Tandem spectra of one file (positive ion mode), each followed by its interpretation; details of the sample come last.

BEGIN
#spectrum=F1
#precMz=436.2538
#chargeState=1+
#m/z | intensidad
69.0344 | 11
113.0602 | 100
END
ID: Ion C20H38NO9+, likely [M+NH4]+ of C20H34O9; structure open. Likely class: Carboxylic acids and derivatives. (p = 0.98). It comes off at 5.0 min. Collision energy 40.
Ranked candidates for C20H34O9 [M+NH4]+: C=C(C)C(=O)OCCOCCOCCOCCOCCOCCOC(=O)C(=C)C 56%; none of these 44%
Assigned peaks: 69.0344 C4H5O+; 113.0602 C6H9O2+

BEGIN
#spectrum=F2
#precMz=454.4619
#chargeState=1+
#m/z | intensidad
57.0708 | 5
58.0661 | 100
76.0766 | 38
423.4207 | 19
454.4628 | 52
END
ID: Ion C29H60NO2+, likely [M+H]+ of C29H59NO2; structure open. (p = 0.99). It comes off at 5.1 min. Collision energy 40.
Assigned peaks: 57.0708 C4H9+; 58.0661 C3H8N+; 76.0766 C3H10NO+; 423.4207 C28H55O2+ (CH5N lost); 454.4628 C29H60NO2+ (precursor)

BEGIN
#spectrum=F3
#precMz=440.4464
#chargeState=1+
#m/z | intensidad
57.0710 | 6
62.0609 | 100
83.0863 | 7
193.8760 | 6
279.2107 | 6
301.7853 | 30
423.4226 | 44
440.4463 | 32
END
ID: Ion C28H58NO2+, likely [M+H]+ of C28H57NO2; structure open. (p = 0.95). It comes off at 5.1 min. Collision energy 40.
Ranked candidates for C28H57NO2 [M+H]+: NAE 26:0, CCCCCCCCCCCCCCCCCCCCCCCCCC(=O)NCCO 49%; none of these 51%
Assigned peaks: 57.0710 C4H9+; 62.0609 C2H8NO+; 83.0863 C6H11+; 423.4226 C28H55O2+ (NH3 lost); 440.4463 C28H58NO2+ (precursor)

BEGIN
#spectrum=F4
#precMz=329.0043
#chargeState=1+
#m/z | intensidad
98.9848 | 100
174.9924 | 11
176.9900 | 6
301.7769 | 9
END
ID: Ion C10H14KN2O4S2+, likely [M+K]+ of C10H14N2O4S2; structure open. (p = 0.99). It comes off at 5.3 min. Collision energy 40.
Assigned peaks: 98.9848 C2H4KO2+; 174.9924 C6H4KN2O2+ (C4H10O2S2 lost); 176.9900 C6H6KN2S+ (C4H8O4S lost)

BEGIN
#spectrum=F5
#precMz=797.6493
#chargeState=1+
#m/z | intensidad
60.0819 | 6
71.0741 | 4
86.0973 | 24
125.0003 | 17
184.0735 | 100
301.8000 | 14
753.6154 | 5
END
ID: Composition C46H90N2O6P+; not identified further. (p = 0.98). It comes off at 5.3 min. Collision energy 40.
Assigned peaks: 60.0819 C3H10N+; 86.0973 C5H12N+; 125.0003 C2H6O4P+; 184.0735 C5H15NO4P+

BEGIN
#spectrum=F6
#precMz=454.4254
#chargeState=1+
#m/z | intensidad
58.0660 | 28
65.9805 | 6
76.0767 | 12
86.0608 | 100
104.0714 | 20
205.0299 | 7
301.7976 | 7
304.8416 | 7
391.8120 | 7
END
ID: Ion C28H56NO3+, likely [M+H]+ of C28H55NO3; structure open. Likely class: Carboxylic acids and derivatives. (p = 0.94). It comes off at 5.4 min. Collision energy 40.
Ranked candidates for C28H55NO3 [M+H]+: CCCCCCCCCCCCCCCCCCCCCCCC(=O)NCCCC(=O)O (in silico) 16%; none of these 84%
Assigned peaks: 58.0660 C3H8N+; 76.0767 C3H10NO+; 86.0608 C4H8NO+; 104.0714 C4H10NO2+

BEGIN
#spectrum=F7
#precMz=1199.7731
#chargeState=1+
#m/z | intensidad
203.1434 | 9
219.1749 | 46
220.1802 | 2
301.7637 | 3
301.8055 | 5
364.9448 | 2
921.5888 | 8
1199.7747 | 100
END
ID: Best structure, with high confidence: Antioxidant 1010, CC(C)(C)c1cc(CCC(=O)OCC(COC(=O)CCc2cc(C(C)(C)C)c(O)c(C(C)(C)C)c2)(COC(=O)CCc2cc(C(C)(C)C)c(O)c(C(C)(C)C)c2)COC(=O)CCc2cc(C(C)(C)C)c(O)c(C(C)(C)C)c2)cc(C(C)(C)C)c1O (C73H108O12, [M+Na]+). (p = 0.93). It comes off at 5.6 min. Collision energy 40.
Ranked candidates for C73H108O12 [M+Na]+: Antioxidant 1010, CC(C)(C)c1cc(CCC(=O)OCC(COC(=O)CCc2cc(C(C)(C)C)c(O)c(C(C)(C)C)c2)(COC(=O)CCc2cc(C(C)(C)C)c(O)c(C(C)(C)C)c2)COC(=O)CCc2cc(C(C)(C)C)c(O)c(C(C)(C)C)c2)cc(C(C)(C)C)c1O 93%; none of these 7%
Assigned peaks: 203.1434 C14H19O+; 219.1749 C15H23O+ (*Cc1cc(C(C)(C)C)c(O)c(C(C)(C)C)c1); 921.5888 C56H82NaO9+; 1199.7747 C73H108NaO12+ (precursor)

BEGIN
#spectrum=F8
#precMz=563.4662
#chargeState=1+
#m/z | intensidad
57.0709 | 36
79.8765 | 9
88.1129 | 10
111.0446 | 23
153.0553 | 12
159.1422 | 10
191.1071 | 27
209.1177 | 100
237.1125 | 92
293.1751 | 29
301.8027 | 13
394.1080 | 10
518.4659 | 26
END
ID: Ion C35H63O5+, likely [M+H]+ of C35H62O5; structure open. (p = 0.92). It comes off at 5.7 min. Collision energy 40.
Assigned peaks: 57.0709 C4H9+; 111.0446 C6H7O2+; 153.0553 C8H9O3+; 191.1071 C12H15O2+; 209.1177 C12H17O3+; 237.1125 C13H17O4+

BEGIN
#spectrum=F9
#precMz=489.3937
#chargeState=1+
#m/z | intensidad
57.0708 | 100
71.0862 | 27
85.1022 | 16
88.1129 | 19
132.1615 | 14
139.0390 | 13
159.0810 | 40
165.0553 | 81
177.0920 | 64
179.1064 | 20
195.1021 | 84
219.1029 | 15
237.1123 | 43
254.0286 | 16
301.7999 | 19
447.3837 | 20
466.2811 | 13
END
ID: Composition C31H53O4+; not identified further. (p = 0.95). It comes off at 5.8 min. Collision energy 40.
Assigned peaks: 57.0708 C4H9+; 71.0862 C5H11+; 85.1022 C6H13+; 139.0390 C7H7O3+; 159.0810 C11H11O+; 165.0553 C9H9O3+; 177.0920 C11H13O2+; 195.1021 C11H15O3+; 219.1029 C13H15O3+

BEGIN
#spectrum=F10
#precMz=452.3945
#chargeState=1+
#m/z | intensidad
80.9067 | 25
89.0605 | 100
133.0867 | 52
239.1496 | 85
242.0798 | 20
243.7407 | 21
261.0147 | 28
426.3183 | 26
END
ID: Ion C24H54NO6+, likely [M+NH4]+ of C24H50O6; structure open. (p = 0.93). It comes off at 5.8 min. Collision energy 40.
Ranked candidates for C24H50O6 [M+NH4]+: CCCCCCCCCCCCCCOCCOCCOCCOCCOCCO 30%; CCCCCCCCCCCCC(C)OCCOCCOCCOCCOCCO (in silico) 6%; CCCCCCCCCCCC(CC)OCCOCCOCCOCCOCCO (in silico) 3%; none of these 61%
Assigned peaks: 239.1496 C10H23O6+

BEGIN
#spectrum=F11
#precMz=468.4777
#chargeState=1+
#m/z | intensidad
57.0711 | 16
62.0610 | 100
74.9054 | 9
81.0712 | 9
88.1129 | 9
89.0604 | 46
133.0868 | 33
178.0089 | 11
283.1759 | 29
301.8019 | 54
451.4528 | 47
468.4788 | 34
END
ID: Ion C30H62NO2+, likely [M+H]+ of C30H61NO2; structure open. (p = 0.91). It comes off at 5.8 min. Collision energy 40.
Ranked candidates for C30H61NO2 [M+H]+: NAE 28:0, CCCCCCCCCCCCCCCCCCCCCCCCCCCC(=O)NCCO 50%; none of these 50%
Assigned peaks: 57.0711 C4H9+; 62.0610 C2H8NO+; 81.0712 C6H9+; 88.1129 C5H14N+; 451.4528 C30H59O2+ (NH3 lost); 468.4788 C30H62NO2+ (precursor)

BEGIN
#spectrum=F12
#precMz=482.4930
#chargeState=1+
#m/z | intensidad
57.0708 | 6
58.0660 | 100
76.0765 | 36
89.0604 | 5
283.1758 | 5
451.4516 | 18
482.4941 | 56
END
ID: Ion C31H64NO2+, likely [M+H]+ of C31H63NO2; structure open. (p = 0.80). It comes off at 5.8 min. Collision energy 40.
Assigned peaks: 57.0708 C4H9+; 58.0660 C3H8N+; 76.0765 C3H10NO+; 482.4941 C31H64NO2+ (precursor)

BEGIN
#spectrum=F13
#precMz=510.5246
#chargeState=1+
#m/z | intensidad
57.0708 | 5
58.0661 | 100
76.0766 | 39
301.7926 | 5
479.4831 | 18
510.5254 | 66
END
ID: Ion C33H68NO2+, likely [M+H]+ of C33H67NO2; structure open. Likely class: Fatty Acyls. (p = 0.99). It comes off at 6.5 min. Collision energy 40.
Assigned peaks: 57.0708 C4H9+; 58.0661 C3H8N+; 76.0766 C3H10NO+; 510.5254 C33H68NO2+ (precursor)

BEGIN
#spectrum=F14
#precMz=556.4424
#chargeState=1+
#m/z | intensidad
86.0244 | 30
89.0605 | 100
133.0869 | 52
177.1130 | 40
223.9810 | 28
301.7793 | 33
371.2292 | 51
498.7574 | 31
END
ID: Composition C28H62NO9+; not identified further. (p = 1.00). It comes off at 6.8 min. Collision energy 40.
Assigned peaks: 89.0605 C4H9O2+; 133.0869 C6H13O3+; 177.1130 C8H17O4+; 371.2292 C16H35O9+ (C12H27N lost)

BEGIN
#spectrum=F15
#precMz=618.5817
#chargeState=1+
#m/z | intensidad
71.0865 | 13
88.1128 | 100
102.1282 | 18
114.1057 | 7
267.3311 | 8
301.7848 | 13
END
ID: Composition C38H77NNaO3+; not identified further. Another ion of the same compound would help confirm this. (p = 0.92). It comes off at 6.9 min. Collision energy 40.
Assigned peaks: 71.0865 C5H11+; 88.1128 C5H14N+; 102.1282 C6H16N+

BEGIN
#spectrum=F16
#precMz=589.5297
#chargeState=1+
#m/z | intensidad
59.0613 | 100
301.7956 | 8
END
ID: Composition C37H69N2O3+; not identified further. Another ion of the same compound would help confirm this. (p = 0.97). It comes off at 7.0 min. Collision energy 40.
Assigned peaks: 59.0613 C2H7N2+

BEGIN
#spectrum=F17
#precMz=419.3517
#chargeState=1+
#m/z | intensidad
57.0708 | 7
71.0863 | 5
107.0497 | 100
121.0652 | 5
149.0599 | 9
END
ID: Composition C27H47O3+; not identified further. Likely class: Fatty Acyls. (p = 1.00). It comes off at 7.0 min. Collision energy 40.
Assigned peaks: 57.0708 C4H9+; 71.0863 C5H11+; 107.0497 C7H7O+; 121.0652 C8H9O+; 149.0599 C9H9O2+

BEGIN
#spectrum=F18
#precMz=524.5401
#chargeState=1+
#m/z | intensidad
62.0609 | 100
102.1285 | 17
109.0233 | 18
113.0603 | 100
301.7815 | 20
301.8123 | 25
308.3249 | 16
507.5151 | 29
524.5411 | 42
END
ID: Tentative composition C34H70NO2+. (p = 0.88). It comes off at 7.3 min. Collision energy 40.
Assigned peaks: 113.0603 C6H9O2+; 507.5151 C34H67O2+ (NH3 lost); 524.5411 C34H70NO2+ (precursor)

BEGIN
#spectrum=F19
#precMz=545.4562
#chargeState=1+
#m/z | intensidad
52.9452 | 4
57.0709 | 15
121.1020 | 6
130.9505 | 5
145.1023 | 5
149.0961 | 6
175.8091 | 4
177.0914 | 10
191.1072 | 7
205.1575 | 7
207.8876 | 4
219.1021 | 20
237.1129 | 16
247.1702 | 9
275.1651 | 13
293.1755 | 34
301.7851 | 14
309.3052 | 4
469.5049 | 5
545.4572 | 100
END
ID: Composition C35H61O4+; not identified further. (p = 0.92). It comes off at 7.3 min. Collision energy 40.
Assigned peaks: 57.0709 C4H9+; 121.1020 C9H13+; 145.1023 C11H13+; 149.0961 C10H13O+; 177.0914 C11H13O2+; 191.1072 C12H15O2+; 219.1021 C13H15O3+; 237.1129 C13H17O4+; 247.1702 C16H23O2+; 275.1651 C17H23O3+; 293.1755 C17H25O4+; 545.4572 C35H61O4+ (precursor)

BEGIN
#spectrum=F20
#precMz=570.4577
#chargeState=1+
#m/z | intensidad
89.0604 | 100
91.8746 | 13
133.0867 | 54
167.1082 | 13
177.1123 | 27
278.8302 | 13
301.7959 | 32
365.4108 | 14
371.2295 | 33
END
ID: Ion C29H64NO9+, likely [M+NH4]+ of C29H60O9; structure open. (p = 0.92). It comes off at 9.8 min. Collision energy 40.
Ranked candidates for C29H60O9 [M+NH4]+: CCCCCCCCCCCC(C)OCCOCCOCCOCCOCCOCCOCCOCCO 26%; CCCCCCCCCCCCCOCCOCCOCCOCCOCCOCCOCCOCCO 14%; CCCCCCCCCCC(CC)OCCOCCOCCOCCOCCOCCOCCOCCO (in silico) 4%; CCCCCCC(CCCCCC)OCCOCCOCCOCCOCCOCCOCCOCCO (in silico) 3%; none of these 53%
Assigned peaks: 89.0604 C4H9O2+; 133.0867 C6H13O3+; 167.1082 C10H15O2+; 177.1123 C8H17O4+; 371.2295 C16H35O9+ (C13H29N lost)

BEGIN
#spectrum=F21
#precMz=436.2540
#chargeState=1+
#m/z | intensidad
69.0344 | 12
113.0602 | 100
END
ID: Ion C20H38NO9+, likely [M+NH4]+ of C20H34O9; structure open. Likely class: Carboxylic acids and derivatives. (p = 0.98). It comes off at 9.9 min. Collision energy 40.
Ranked candidates for C20H34O9 [M+NH4]+: C=C(C)C(=O)OCCOCCOCCOCCOCCOCCOC(=O)C(=C)C 56%; none of these 44%
Assigned peaks: 69.0344 C4H5O+; 113.0602 C6H9O2+

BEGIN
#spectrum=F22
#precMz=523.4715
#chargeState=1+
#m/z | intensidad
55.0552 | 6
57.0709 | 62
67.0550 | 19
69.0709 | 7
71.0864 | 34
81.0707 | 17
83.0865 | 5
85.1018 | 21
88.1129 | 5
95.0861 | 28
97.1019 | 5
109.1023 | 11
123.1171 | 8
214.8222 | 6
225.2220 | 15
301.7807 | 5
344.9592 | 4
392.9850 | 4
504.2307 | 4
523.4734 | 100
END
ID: Ion C33H63O4+, likely [M+H-H2O]+ of C33H64O5; structure open. Likely class: Glycerolipids. (p = 0.92). It comes off at 10.5 min. Collision energy 40.
Assigned peaks: 55.0552 C4H7+; 57.0709 C4H9+; 67.0550 C5H7+; 69.0709 C5H9+; 71.0864 C5H11+; 81.0707 C6H9+; 83.0865 C6H11+; 85.1018 C6H13+; 95.0861 C7H11+; 97.1019 C7H13+; 109.1023 C8H13+; 123.1171 C9H15+; 225.2220 C15H29O+; 523.4734 C33H63O4+ (precursor)

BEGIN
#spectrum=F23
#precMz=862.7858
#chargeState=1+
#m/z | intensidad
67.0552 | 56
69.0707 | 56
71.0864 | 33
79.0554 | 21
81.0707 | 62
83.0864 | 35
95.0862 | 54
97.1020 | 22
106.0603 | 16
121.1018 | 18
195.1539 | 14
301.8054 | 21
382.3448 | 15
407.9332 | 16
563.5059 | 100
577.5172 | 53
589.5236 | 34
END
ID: Tentative composition C54H104NO6+. It comes off at 10.8 min. Collision energy 40.
Assigned peaks: 67.0552 C5H7+; 69.0707 C5H9+; 71.0864 C5H11+; 79.0554 C6H7+; 81.0707 C6H9+; 83.0864 C6H11+; 95.0862 C7H11+; 97.1020 C7H13+; 121.1018 C9H13+; 563.5059 C36H67O4+; 589.5236 C38H69O4+

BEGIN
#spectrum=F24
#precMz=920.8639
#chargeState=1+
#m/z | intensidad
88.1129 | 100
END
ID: Composition C58H114NO6+; not identified further. (p = 0.90). It comes off at 11.0 min. Collision energy 40.

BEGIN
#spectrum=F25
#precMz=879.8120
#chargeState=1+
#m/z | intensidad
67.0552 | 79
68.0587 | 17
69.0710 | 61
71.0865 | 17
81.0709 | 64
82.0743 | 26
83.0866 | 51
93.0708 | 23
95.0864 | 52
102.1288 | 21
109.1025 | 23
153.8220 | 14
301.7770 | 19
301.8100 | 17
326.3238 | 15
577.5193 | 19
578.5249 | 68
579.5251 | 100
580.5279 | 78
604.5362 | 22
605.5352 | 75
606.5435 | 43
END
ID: Composition C54H107N2O6+; not identified further. Another ion of the same compound would help confirm this. (p = 0.98). It comes off at 11.0 min. Collision energy 40.
Assigned peaks: 67.0552 C5H7+; 69.0710 C5H9+; 71.0865 C5H11+; 81.0709 C6H9+; 83.0866 C6H11+; 93.0708 C7H9+; 95.0864 C7H11+; 102.1288 C6H16N+; 109.1025 C8H13+; 577.5193 C32H69N2O6+

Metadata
MS platform: Thermo Q Exactive HF hybrid Orbitrap
This injection: run type: blank
Data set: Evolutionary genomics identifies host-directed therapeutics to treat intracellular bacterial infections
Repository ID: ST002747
